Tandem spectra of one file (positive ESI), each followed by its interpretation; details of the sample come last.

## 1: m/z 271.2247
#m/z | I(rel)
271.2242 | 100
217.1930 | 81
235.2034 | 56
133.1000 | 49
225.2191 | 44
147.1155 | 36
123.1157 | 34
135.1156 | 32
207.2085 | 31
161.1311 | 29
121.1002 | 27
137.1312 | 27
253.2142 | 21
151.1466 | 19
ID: The ion is C16H31O3+. Estimated probability 1.00. RT 9.6 min.
Fragment ions: 121.1002: C9H13+; 123.1157: C9H15+; 133.1000: C10H13+; 135.1156: C10H15+; 137.1312: C10H17+; 147.1155: C11H15+; 151.1466: C11H19+; 207.2085: C15H27+ (CH2O2 + H2O lost); 217.1930: C16H25+ (3 H2O lost); 225.2191: C15H29O+ (CH2O2 lost); 235.2034: C16H27O+ (2 H2O lost); 253.2142: C16H29O2+ (H2O lost); 271.2242: C16H31O3+ precursor

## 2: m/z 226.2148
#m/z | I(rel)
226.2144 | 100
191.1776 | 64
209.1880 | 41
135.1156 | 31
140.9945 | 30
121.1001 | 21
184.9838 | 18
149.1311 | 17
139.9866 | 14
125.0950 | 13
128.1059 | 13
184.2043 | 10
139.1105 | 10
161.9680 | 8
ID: The ion is C14H28NO+. Estimated probability 0.99. RT 9.6 min.
Fragment ions: 121.1001: C9H13+; 125.0950: C8H13O+; 128.1059: C7H14NO+ (C7H14 lost); 139.1105: C9H15O+ (C5H13N lost); 149.1311: C11H17+ (C3H11NO lost); 184.2043: C12H26N+ (C2H2O lost); 191.1776: C14H23+ (H2O + NH3 lost); 209.1880: C14H25O+ (NH3 lost); 226.2144: C14H28NO+ precursor

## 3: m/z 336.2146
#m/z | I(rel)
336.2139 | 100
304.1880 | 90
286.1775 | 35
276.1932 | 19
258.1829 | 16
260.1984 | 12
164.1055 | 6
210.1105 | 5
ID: The ion is C19H30NO4+. Estimated probability 1.00. RT 9.6 min.
Fragment ions: 164.1055: C10H14NO+; 210.1105: C11H16NO3+; 258.1829: C17H24NO+ (C2H6O3 lost); 260.1984: C17H26NO+ (C2H4O3 lost); 276.1932: C17H26NO2+ (C2H4O2 lost); 286.1775: C18H24NO2+ (CH6O2 lost); 304.1880: C18H26NO3+ (CH4O lost); 336.2139: C19H30NO4+ precursor
Possible structures for C19H29NO4 [M+H]+ (probability): CCCC(=O)C1=C(N2CCCCC2)CC(C)(C)C(C(=O)OC)C1=O: 0.30; methyl 7-[5-(3-oxooct-1-enyl)-1,3-oxazol-4-yl]heptanoate, CCCCCC(=O)C=Cc1ocnc1CCCCCCC(=O)OC: 0.24; not listed: 0.46

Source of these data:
Acquired on: Orbitrap Fusion
Preparation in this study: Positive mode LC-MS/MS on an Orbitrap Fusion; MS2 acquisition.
Method: positive mode, MS2, Orbitrap Fusion
Title: DOM Interlab-LCMS 2021 - lab20
Repository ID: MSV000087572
